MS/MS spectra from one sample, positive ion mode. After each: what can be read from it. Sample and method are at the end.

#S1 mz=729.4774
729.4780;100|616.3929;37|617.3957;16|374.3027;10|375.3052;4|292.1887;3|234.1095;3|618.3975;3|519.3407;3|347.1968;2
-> C38H66N4NaO8+; most likely C38H66N4O8 as [M+Na]+. No structure assigned. Class: Peptidomimetics. Eluted at 7.7 min.

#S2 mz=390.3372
390.3368;100 [C25H44NO2+ (precursor)]|275.2357;33 [C19H31O+ loss of C6H13NO]|98.0960;23 [C6H12N+]|388.3216;22|114.0919;19 [C6H12NO+]|191.1778;15|116.1066;15 [C6H14NO+]|184.1324;10 [C10H18NO2+]|372.3255;8 [C25H42NO+ loss of H2O]|388.3907;7
-> C25H44NO2+; most likely C25H43NO2 as [M+H]+. No structure assigned. Eluted at 8.2 min.

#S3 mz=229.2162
193.1953;100 [C14H25+ loss of 2 H2O]|109.1009;80 [C8H13+ loss of C6H16O2]|95.0856;34 [C7H11+ loss of C7H18O2]|123.1176;30 [C9H15+ loss of C5H14O2]|137.1330;24|194.1979;24|229.2160;21 [C14H29O2+ (precursor)]|103.0746;18 [C5H11O2+ loss of C9H18]|97.1019;16 [C7H13+ loss of C7H16O2]|110.1029;12
-> C14H29O2+; most likely C14H28O2 as [M+H]+. No structure assigned. Eluted at 7.1 min.

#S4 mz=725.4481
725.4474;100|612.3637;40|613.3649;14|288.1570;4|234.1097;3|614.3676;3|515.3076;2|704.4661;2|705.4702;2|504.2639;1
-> C38H62N4NaO8+; most likely C38H62N4O8 as [M+Na]+. No structure assigned. Eluted at 6.4 min.
Candidates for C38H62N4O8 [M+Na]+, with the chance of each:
  C#CCCCC1OC(=O)C(C(C)C)N(C)C(=O)C2CCCN2C(=O)C(C(C)CC)OC(=O)C(C(C)CC)N(C)C(=O)C(C(C)C)NC(=O)C1C (in silico), p=0.07
  C#CCCCCC1OC(=O)C(C(C)C)N(C)C(=O)C2CCCN2C(=O)C(C(C)CC)OC(=O)C(C(C)C)N(C)C(=O)C(C(C)C)NC(=O)C1C (in silico), p=0.06
  something else, p=0.87

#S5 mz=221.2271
221.2262;100 [C16H29+ (precursor)]|109.1016;67 [C8H13+ loss of C8H16]|123.1164;45 [C9H15+ loss of C7H14]|95.0853;41 [C7H11+ loss of C9H18]|137.1315;17 [C10H17+ loss of C6H12]|151.1489;6 [C11H19+ loss of C5H10]|93.0690;6 [C7H9+ loss of C9H20]|96.0907;6|110.1040;5|165.1628;5 [C12H21+ loss of C4H8]
-> The ion is C16H29+. Eluted at 8.4 min.

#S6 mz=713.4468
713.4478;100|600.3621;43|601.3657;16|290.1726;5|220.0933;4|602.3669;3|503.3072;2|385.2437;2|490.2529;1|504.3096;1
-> C37H62N4NaO8+; most likely C37H62N4O8 as [M+Na]+. No structure assigned. Eluted at 6.7 min.
Candidates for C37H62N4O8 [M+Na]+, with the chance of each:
  C=CCCCC1OC(=O)C(C(C)C)N(C)C(=O)C2CCCN2C(=O)C(C(C)C)OC(=O)C(C(C)CC)N(C)C(=O)C(C(C)C)NC(=O)C1C (in silico), p=0.10
  something else, p=0.90

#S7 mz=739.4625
739.4633;100 [C39H64N4NaO8+ (precursor)]|626.3765;38|627.3818;20 [C33H54N3NaO7+•]|288.1574;8|612.3642;6|234.1098;5|628.3865;4|718.4819;3|613.3617;3|347.1924;2
-> C39H64N4NaO8+; most likely C39H64N4O8 as [M+Na]+. No structure assigned. Class: Peptidomimetics. Eluted at 6.9 min.
Candidates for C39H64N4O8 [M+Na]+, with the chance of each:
  Veraguamide E, C#CCCCC1OC(=O)C(C(C)C)N(C)C(=O)C2CCCN2C(=O)C(C(C)CC)OC(=O)C(C(C)CC)N(C)C(=O)C(C(C)CC)NC(=O)C1C, p=0.19
  C#CCCCCC1OC(=O)C(C(C)C)N(C)C(=O)C2CCCN2C(=O)C(C(C)CC)OC(=O)C(C(C)CC)N(C)C(=O)C(C(C)C)NC(=O)C1C (in silico), p=0.04
  C#CCCCCC1OC(=O)C(C(C)CC)N(C)C(=O)C2CCCN2C(=O)C(C(C)CC)OC(=O)C(C(C)C)N(C)C(=O)C(C(C)C)NC(=O)C1C (in silico), p=0.03
  something else, p=0.74

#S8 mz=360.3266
134.0966;100 [C9H12N+]|360.3279;64 [C24H42NO+ (precursor)]|105.0702;54 [C8H9+]|135.0997;11|106.0731;8|117.0716;6|250.0861;2
-> C24H42NO+; most likely C24H41NO as [M+H]+. No structure assigned. Eluted at 5.9 min.
Candidates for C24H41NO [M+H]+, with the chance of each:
  CCCCCCCCCCCCCC(=O)CCNCCc1ccccc1 (in silico), p=0.10
  something else, p=0.90

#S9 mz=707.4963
707.4965;100 [C38H67N4O8+ (precursor)]|228.1598;34 [C12H22NO3+]|224.2002;27 [C14H26NO+]|297.2179;25 [C16H29N2O3+]|194.1175;19 [C11H16NO2+]|212.1272;17 [C11H18NO3+]|325.2120;14 [C17H29N2O4+]|100.1117;11 [C6H14N+]|184.1321;10 [C10H18NO2+]|456.3051;9 [C23H42N3O6+]
-> C38H67N4O8+; most likely C38H66N4O8 as [M+H]+. No structure assigned. Class: Peptidomimetics. Eluted at 7.7 min.

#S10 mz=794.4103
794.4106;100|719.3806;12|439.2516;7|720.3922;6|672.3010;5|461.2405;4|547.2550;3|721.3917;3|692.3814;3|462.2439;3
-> C43H57N5NaO8+; most likely C43H57N5O8 as [M+Na]+. No structure assigned. Class: Peptidomimetics. This ion alone may not settle the call. Eluted at 4.9 min.

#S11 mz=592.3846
149.0596;100 [C9H9O2+]|592.3848;48 [C33H54NO8+ (precursor)]|105.0336;11 [C7H5O+]|150.0632;8|233.1888;4 [C16H25O+]|463.2219;2
-> C33H54NO8+; most likely C33H50O8 as [M+NH4]+. No structure assigned. Eluted at 8.1 min.
Candidates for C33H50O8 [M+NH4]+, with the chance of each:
  CCCCCCCCc1ccc(OCCOCCOCCOCCOCCOCCOC(=O)c2ccccc2)cc1, p=0.16
  CC(C)(C)CC(C)(C)c1ccc(OCCOCCOCCOCCOCCOCCOC(=O)c2ccccc2)cc1 (in silico), p=0.15
  something else, p=0.69

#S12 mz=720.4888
703.4636;100 [C38H63N4O8+ loss of NH3]|704.4669;40|612.3623;25|194.1177;23 [C11H16NO2+]|325.2126;17 [C17H29N2O4+]|228.1597;16 [C12H22NO3+]|705.4672;13|297.2177;13 [C16H29N2O3+]|212.1284;7 [C11H18NO3+]|220.1706;6 [C14H22NO+]
-> C38H66N5O8+; most likely C38H62N4O8 as [M+NH4]+. No structure assigned. Class: Peptidomimetics. Eluted at 6.4 min.

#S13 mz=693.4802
693.4800;100 [C37H65N4O8+ (precursor)]|442.3289;55|180.1018;20 [C10H14NO2+]|198.1117;20 [C10H16NO3+]|283.1999;17 [C15H27N2O3+]|214.1446;15 [C11H20NO3+]|311.1955;15 [C16H27N2O4+]|443.3331;15|224.2002;11 [C14H26NO+]|170.1171;10 [C9H16NO2+]
-> C37H65N4O8+; most likely C37H64N4O8 as [M+H]+. No structure assigned. Class: Peptidomimetics. Eluted at 7.3 min.

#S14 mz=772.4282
772.4284;100 [C43H58N5O8+ (precursor)]|164.1070;68 [C10H14NO+]|162.0923;25 [C10H12NO+]|190.0851;22|450.2387;18 [C26H32N3O4+]|456.2840;17|134.0960;17 [C9H12N+]|220.1670;16|289.1541;15 [C16H21N2O3+]|126.0561;14
-> C43H58N5O8+; most likely C43H57N5O8 as [M+H]+. No structure assigned. Class: Peptidomimetics. Eluted at 4.9 min.

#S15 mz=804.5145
804.5113;100 [C42H70N5O10+ (precursor)]|297.2179;86 [C16H29N2O3+]|228.1600;39 [C12H22NO3+]|325.2124;36 [C17H29N2O4+]|438.2969;34 [C23H40N3O5+]|194.1162;20|802.5303;15|298.2204;12|439.2992;12|212.1273;11 [C11H18NO3+]
-> C42H70N5O10+; most likely C42H69N5O10 as [M+H]+. No structure assigned. Class: Peptidomimetics. Eluted at 6.5 min.
Candidates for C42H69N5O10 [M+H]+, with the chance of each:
  Viequeamide a, C#CCCCC1OC(=O)C(C(C)O)N=C(O)C(C(C)C)N(C)C(=O)C2CCCN2C(=O)C(C(C)CC)OC(=O)C(C(C)C)N(C)C(=O)C(C(C)C)N=C(O)C1(C)C, p=0.44
  C#CCCCC1OC(=O)C(CC)NC(=O)C(C(C)C)N(C)C(=O)C2CCCN2C(=O)C(C(C)CC)OC(=O)C(C(C)C)N(C)C(=O)C(C(C)C)NC(=O)C1(C)CO (in silico), p=0.05
  something else, p=0.51

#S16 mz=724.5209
707.4948;100 [C38H67N4O8+ loss of NH3]|708.4979;43|616.3931;39|228.1591;18 [C12H22NO3+]|100.1122;15 [C6H14N+]|311.1964;13 [C16H27N2O4+]|297.2165;12 [C16H29N2O3+]|709.5003;11|198.1117;11 [C10H16NO3+]|180.1015;10 [C10H14NO2+]
-> C38H70N5O8+; most likely C38H66N4O8 as [M+NH4]+. No structure assigned. Eluted at 7.7 min.

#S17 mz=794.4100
794.4102;100|719.3768;6 [C41H52N4NaO6+ loss of C2H5NO2]|720.3803;3 [C41H53N4NaO6+•]|461.2400;3|405.6898;2|656.2996;2|164.1050;2 [C8H15NNaO+]|547.2509;2|691.3775;2|672.2989;2
-> C43H57N5NaO8+; most likely C43H57N5O8 as [M+Na]+. No structure assigned. Class: Peptidomimetics. This ion alone may not settle the call. Eluted at 5.4 min.

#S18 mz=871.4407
135.0803;100 [C9H11O+]|493.2564;58 [C30H37O6+]|494.2632;23|209.1166;21 [C12H17O3+]|419.2223;21 [C27H31O4+]|136.0836;18|325.1826;18|703.3627;17 [C45H51O7+ loss of C9H12O3]|777.4010;13 [C48H57O9+ loss of C6H6O]|173.0962;10 [C12H13O+]
-> C54H63O10+; most likely C54H62O10 as [M+H]+. No structure assigned. Class: Benzene and substituted derivatives. Eluted at 7.0 min.
Candidates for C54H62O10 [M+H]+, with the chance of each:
  CC(C)(c1ccc(O)cc1)c1ccc(OCC(O)COc2ccc(C(C)(C)c3ccc(OCC(O)COc4ccc(C(C)(C)c5ccc(OCC(O)CO)cc5)cc4)cc3)cc2)cc1 (in silico), p=0.19
  something else, p=0.81

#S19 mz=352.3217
335.2955;100 [C22H39O2+ loss of NH3]|352.3213;48 [C22H42NO2+ (precursor)]|336.2986;20|95.0858;7 [C7H11+]|121.1004;7 [C9H13+]|317.2856;7|109.1020;6 [C8H13+]|123.1167;6 [C9H15+]|251.2006;6|161.1329;5 [C12H17+ loss of C10H25NO2]
-> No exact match. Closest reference: FA 18:2 amide of putrescine ([M+H]+ 351.3370), shifted by +0.9840 (+O -HN). Formula C22H41NO2, [M+H]+. The scaffold is a hypothesis. Eluted at 7.6 min.

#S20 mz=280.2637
263.2367;100 [C18H31O+ loss of NH3]|245.2260;74 [C18H29+ loss of H2O + NH3]|280.2634;69 [C18H34NO+ (precursor)]|163.1468;22|264.2411;21|165.1630;18 [C12H21+ loss of C6H13NO]|179.1790;17 [C13H23+ loss of C5H11NO]|147.1170;16 [C11H15+ loss of C7H19NO]|246.2309;14|175.1482;14
-> The ion is C18H34NO+. Eluted at 7.2 min.

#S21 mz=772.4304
772.4297;100 [C43H58N5O8+ (precursor)]|164.1077;68 [C10H14NO+]|162.0916;23 [C10H12NO+]|190.0863;21 [C11H12NO2+]|450.2391;15 [C26H32N3O4+]|134.0963;15 [C9H12N+]|456.2854;14 [C26H38N3O4+]|126.0551;14 [C6H8NO2+]|289.1545;13 [C16H21N2O3+]|220.1699;11 [C14H22NO+]
-> C43H58N5O8+; most likely C43H57N5O8 as [M+H]+. No structure assigned. Class: Peptidomimetics. Eluted at 5.4 min.

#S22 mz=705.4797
705.4811;100 [C38H65N4O8+ (precursor)]|228.1589;19 [C12H22NO3+]|194.1169;16 [C11H16NO2+]|297.2165;13 [C16H29N2O3+]|325.2136;10 [C17H29N2O4+]|456.3063;8 [C23H42N3O6+]|222.1846;8 [C14H24NO+]|212.1280;7 [C11H18NO3+]|240.1953;6 [C14H26NO2+]|184.1325;6 [C10H18NO2+]
-> C38H65N4O8+; most likely C38H64N4O8 as [M+H]+. No structure assigned. Class: Peptidomimetics. Eluted at 7.2 min.

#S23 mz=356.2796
227.1283;100 [C12H19O4+ loss of C8H19N]|165.0908;17 [C10H13O2+ loss of C10H25NO2]|121.0652;14 [C8H9O+]|228.1313;11|209.1165;3|133.0851;3|356.2785;3 [C20H38NO4+ (precursor)]|166.0970;2|183.0987;2
-> The ion is C20H38NO4+. Eluted at 5.6 min.

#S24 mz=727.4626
727.4622;100 [C38H64N4NaO8+ (precursor)]|614.3781;36|615.3799;13|234.1097;4|616.3840;3|517.3218;3|290.1709;3|303.1854;2 [C21H23N2+]|706.4827;2|273.1793;1
-> C38H64N4NaO8+; most likely C38H64N4O8 as [M+Na]+. No structure assigned. Eluted at 7.2 min.
Candidates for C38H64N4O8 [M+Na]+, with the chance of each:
  C=CCCCCC1OC(=O)C(C(C)C)N(C)C(=O)C2CCCN2C(=O)C(C(C)CC)OC(=O)C(C(C)C)N(C)C(=O)C(C(C)C)NC(=O)C1C (in silico), p=0.11
  something else, p=0.89

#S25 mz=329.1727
329.1732;100 [C18H26NaO4+ (precursor)]|217.0473;20 [C10H10NaO4+ loss of C8H16]|149.0626;6|311.2241;4|273.1803;3|327.3112;3
-> The ion is C18H26NaO4+. Eluted at 7.3 min.
Candidates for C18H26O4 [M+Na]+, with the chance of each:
  Ethyl decyl phthalate, CCCCCCCCOC(=O)c1ccccc1C(=O)OCC, p=0.12
  something else, p=0.88

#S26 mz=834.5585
561.3892;100|451.2805;81 [C24H39N2O6+]|100.1123;81 [C6H14N+]|193.1585;38 [C13H21O+]|562.3923;36|452.2822;31|225.1109;29 [C12H17O4+]|834.5554;27 [C44H76N5O10+ (precursor)]|401.2767;19 [C19H37N4O5+]|175.1474;18 [C13H19+]
-> C44H76N5O10+; most likely C44H75N5O10 as [M+H]+. No structure assigned. Eluted at 7.0 min.
Candidates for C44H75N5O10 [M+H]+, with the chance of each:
  Aurilide A, CCC=C(C)C1OC(=O)C(C)N(C)C(=O)C(C(C)C)NC(=O)CN(C)C(=O)C(CC(C)C)N(C)C(=O)C(C(C)C)NC(=O)C(C(C)CC)OC(=O)C(C)=CCC(O)C1C, p=0.07
  Aurilide B, CCC=C(C)C1OC(=O)C(C)N(C)C(=O)C(C(C)C)NC(=O)CN(C)C(=O)C(C(C)CC)N(C)C(=O)C(C(C)C)NC(=O)C(C(C)CC)OC(=O)C(C)=CCC(O)C1C, p=0.05
  something else, p=0.88

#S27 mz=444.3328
426.3217;100 [C24H44NO5+ loss of H2O]|444.3322;71 [C24H46NO6+ (precursor)]|427.3254;28|264.2673;6 [C18H34N+ loss of C6H12O6]|282.2773;5 [C18H36NO+ loss of C6H10O5]|396.3090;5 [C23H42NO4+ loss of CH4O2]|170.0821;4 [C8H12NO3+]|156.0652;4|158.0807;4|428.3260;3
-> Tentative composition C24H46NO6+. Eluted at 6.7 min.

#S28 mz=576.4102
576.4088;100 [C30H58NO9+ (precursor)]|559.3803;35 [C30H55O9+ loss of NH3]|233.1896;23 [C16H25O+]|560.3881;15|277.2177;13 [C18H29O2+]|447.2655;11|133.0874;11|165.0913;10 [C10H13O2+]|221.1401;10 [C13H19NO2+•]|231.1747;7 [C16H23O+]
-> The ion is C30H58NO9+. Eluted at 5.5 min.

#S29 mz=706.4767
689.4487;100 [C37H61N4O8+ loss of NH3]|690.4523;47|598.3477;32|214.1455;17 [C14H18N2+•]|311.1975;17 [C16H27N2O4+]|283.2016;16 [C15H27N2O3+]|198.1131;14 [C10H16NO3+]|180.1018;14 [C10H14NO2+]|691.4537;12|170.1184;11 [C9H16NO2+]
-> C37H64N5O8+; most likely C37H60N4O8 as [M+NH4]+. No structure assigned. Eluted at 5.9 min.

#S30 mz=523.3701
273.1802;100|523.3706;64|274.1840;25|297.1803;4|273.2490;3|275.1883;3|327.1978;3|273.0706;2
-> Unknown. Eluted at 7.1 min.

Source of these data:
Sample origin: Cyanobacteria
Acquired on: maXis
Study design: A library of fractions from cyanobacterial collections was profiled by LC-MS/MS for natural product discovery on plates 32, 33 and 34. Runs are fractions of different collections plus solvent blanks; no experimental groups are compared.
Dataset: Cyanobacteria Plate 32 33 34
Repository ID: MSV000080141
